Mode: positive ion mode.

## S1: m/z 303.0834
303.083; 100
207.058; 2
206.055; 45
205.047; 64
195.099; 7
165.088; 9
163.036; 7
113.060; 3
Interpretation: Ion C14H16NaO6+, likely [M+Na]+ of C14H16O6; structure open. Retention time: 3.2 min.
Peak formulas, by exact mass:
- 303.083 precursor
- 206.055 C9H11NaO4+•
- 205.047 C9H10NaO4+ (C5H6O2 lost)
- 163.036 C7H8NaO3+ (C7H8O3 lost)
- 113.060 C6H9O2+ (C8H7NaO4 lost)
Structure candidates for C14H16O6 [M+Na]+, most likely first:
- COc1cc(C(C)(O)C2OC(=O)C=C2C)oc(=O)c1C (in silico): 0.14
- COC1=CC(=O)OC2(C)C1C1C(OC)=CC(=O)OC12C: 0.04
- not listed: 0.82

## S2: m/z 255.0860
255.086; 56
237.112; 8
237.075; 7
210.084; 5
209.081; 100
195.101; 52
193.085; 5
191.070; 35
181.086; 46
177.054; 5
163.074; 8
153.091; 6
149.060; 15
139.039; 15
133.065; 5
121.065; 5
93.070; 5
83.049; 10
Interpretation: Ion C12H15O6+, likely [M+H]+ of C12H14O6; structure open. Retention time: 3.1 min.
Peak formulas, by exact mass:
- 255.086 precursor
- 237.075 C12H13O5+ (H2O lost)
- 209.081 C11H13O4+ (CH2O2 lost)
- 193.085 C11H13O3+ (CH2O3 lost)
- 191.070 C11H11O3+ (CH2O2 + H2O lost)
- 181.086 C10H13O3+ (C2H2O3 lost)
- 177.054 C10H9O3+ (C2H6O3 lost)
- 163.074 C10H11O2+ (C2H4O4 lost)
- 153.091 C9H13O2+ (C3H2O4 lost)
- 149.060 C9H9O2+ (C3H6O4 lost)
- 139.039 C7H7O3+ (C5H8O3 lost)
- 133.065 C9H9O+ (C3H6O5 lost)
- 121.065 C8H9O+ (C4H6O5 lost)
- 93.070 C7H9+ (C5H6O6 lost)
- 83.049 C5H7O+ (C7H8O5 lost)

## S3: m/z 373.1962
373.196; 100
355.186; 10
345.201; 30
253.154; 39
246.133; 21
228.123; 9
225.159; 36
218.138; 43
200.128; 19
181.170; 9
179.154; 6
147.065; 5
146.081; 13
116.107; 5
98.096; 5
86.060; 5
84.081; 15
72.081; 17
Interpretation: Ion C17H29N2O7+, likely [M+H]+ of C17H28N2O7; structure open. Retention time: 3.1 min.
Peak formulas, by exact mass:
- 373.196 precursor
- 355.186 C17H27N2O6+ (H2O lost)
- 345.201 C16H29N2O6+ (CO lost)
- 253.154 C13H21N2O3+ (C4H8O4 lost)
- 246.133 C11H20NO5+ (C6H9NO2 lost)
- 228.123 C11H18NO4+ (C6H11NO3 lost)
- 225.159 C12H21N2O2+ (C5H8O5 lost)
- 218.138 C10H20NO4+ (C7H9NO3 lost)
- 200.128 C10H18NO3+ (C7H11NO4 lost)
- 181.170 C11H21N2+ (C6H8O7 lost)
- 179.154 C11H19N2+ (C6H10O7 lost)
- 147.065 C6H11O4+
- 146.081 C6H12NO3+
- 116.107 C6H14NO+
- 98.096 C6H12N+
- 86.060 C4H8NO+
- 84.081 C5H10N+
- 72.081 C4H10N+

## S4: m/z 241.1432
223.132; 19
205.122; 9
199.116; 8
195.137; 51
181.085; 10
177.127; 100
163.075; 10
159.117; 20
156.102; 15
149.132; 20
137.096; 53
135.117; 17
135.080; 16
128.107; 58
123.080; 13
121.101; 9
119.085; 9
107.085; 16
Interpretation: Ion C13H21O4+, likely [M+H]+ of C13H20O4; structure open. Retention time: 3.2 min.
Peak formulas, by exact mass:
- 223.132 C13H19O3+ (H2O lost)
- 205.122 C13H17O2+ (2 H2O lost)
- 195.137 C12H19O2+ (CH2O2 lost)
- 181.085 C10H13O3+ (C3H8O lost)
- 177.127 C12H17O+ (CH2O2 + H2O lost)
- 163.075 C10H11O2+ (C3H10O2 lost)
- 159.117 C12H15+ (CH6O4 lost)
- 149.132 C11H17+ (C2H4O4 lost)
- 137.096 C9H13O+ (C4H8O3 lost)
- 135.117 C10H15+ (C3H6O4 lost)
- 135.080 C9H11O+ (C4H10O3 lost)
- 123.080 C8H11O+ (C5H10O3 lost)
- 121.101 C9H13+ (C4H8O4 lost)
- 119.085 C9H11+ (C4H10O4 lost)
- 107.085 C8H11+ (C5H10O4 lost)

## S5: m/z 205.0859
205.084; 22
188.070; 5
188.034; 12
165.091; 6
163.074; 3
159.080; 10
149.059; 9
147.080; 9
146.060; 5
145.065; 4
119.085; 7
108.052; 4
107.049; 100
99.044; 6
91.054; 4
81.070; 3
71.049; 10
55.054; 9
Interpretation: Ion formula C12H13O3+; adduct and structure open. Retention time: 3.1 min.
Peak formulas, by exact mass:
- 205.084 precursor
- 159.080 C11H11O+ (CH2O2 lost)
- 149.059 C9H9O2+ (C3H4O lost)
- 147.080 C10H11O+ (C2H2O2 lost)
- 119.085 C9H11+ (C3H2O3 lost)
- 107.049 C7H7O+ (C5H6O2 lost)
- 99.044 C5H7O2+ (C7H6O lost)
- 91.054 C7H7+ (C5H6O3 lost)
- 71.049 C4H7O+ (C8H6O2 lost)
- 55.054 C4H7+ (C8H6O3 lost)

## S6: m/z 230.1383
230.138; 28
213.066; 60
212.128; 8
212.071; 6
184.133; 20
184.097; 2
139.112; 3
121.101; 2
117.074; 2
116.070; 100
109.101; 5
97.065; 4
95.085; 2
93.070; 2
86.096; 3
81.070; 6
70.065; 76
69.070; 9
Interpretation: Ion C11H20NO4+, likely [M+H]+ of C11H19NO4; structure open. Retention time: 3.1 min.
Peak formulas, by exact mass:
- 230.138 precursor
- 212.128 C11H18NO3+ (H2O lost)
- 184.133 C10H18NO2+ (CH2O2 lost)
- 116.070 C5H10NO2+ (C6H10O2 lost)
- 109.101 C8H13+ (C3H7NO4 lost)
- 81.070 C6H9+ (C5H11NO4 lost)
- 70.065 C4H8N+ (C7H12O4 lost)
- 69.070 C5H9+ (C6H11NO4 lost)
Structure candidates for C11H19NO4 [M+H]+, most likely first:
- CCCC(O)CC(=O)N1CCCC1C(=O)O (in silico): 0.09
- CC(C)CC(O)C(=O)N1CCCC1C(=O)O (in silico): 0.05
- not listed: 0.86

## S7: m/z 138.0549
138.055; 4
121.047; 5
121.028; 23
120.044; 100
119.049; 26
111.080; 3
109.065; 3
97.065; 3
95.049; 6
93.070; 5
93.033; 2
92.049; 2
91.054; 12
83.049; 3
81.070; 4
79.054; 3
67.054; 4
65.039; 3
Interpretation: Ion formula C7H8NO2+; adduct and structure open. Retention time: 3.1 min.
Peak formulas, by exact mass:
- 138.055 precursor
- 121.028 C7H5O2+ (NH3 lost)
- 120.044 C7H6NO+ (H2O lost)
- 95.049 C6H7O+ (HNCO lost)
- 67.054 C5H7+ (C2HNO2 lost)

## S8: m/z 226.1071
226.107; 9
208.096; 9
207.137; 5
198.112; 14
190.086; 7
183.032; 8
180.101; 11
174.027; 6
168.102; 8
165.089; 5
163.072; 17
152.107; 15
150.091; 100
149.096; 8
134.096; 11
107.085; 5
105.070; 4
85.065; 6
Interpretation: Ion C11H16NO4+, likely [M+H]+ of C11H15NO4; structure open. Retention time: 3.2 min.
Peak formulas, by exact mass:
- 226.107 precursor
- 208.096 C11H14NO3+ (H2O lost)
- 198.112 C10H16NO3+ (CO lost)
- 190.086 C11H12NO2+ (2 H2O lost)
- 180.101 C10H14NO2+ (CH2O2 lost)
- 168.102 C9H14NO2+ (C2H2O2 lost)
- 152.107 C9H14NO+ (C2H2O3 lost)
- 150.091 C9H12NO+ (C2H4O3 lost)
- 149.096 C10H13O+ (CH3NO3 lost)
- 134.096 C9H12N+ (C2H4O4 lost)
- 107.085 C8H11+ (C3H5NO4 lost)
- 105.070 C8H9+ (C3H7NO4 lost)
- 85.065 C5H9O+ (C6H7NO3 lost)

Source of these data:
Sample origin: Alternaria
MS platform: Q Exactive
Preparation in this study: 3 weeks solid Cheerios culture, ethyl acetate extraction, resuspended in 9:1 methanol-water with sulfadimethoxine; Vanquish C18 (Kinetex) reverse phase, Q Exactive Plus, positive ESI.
Extract: ethyl acetate
Material: fungal culture extract
Time: 3 weeks
Method: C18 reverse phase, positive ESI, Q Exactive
Data set: Chemical and Genetic Fungal Diversity
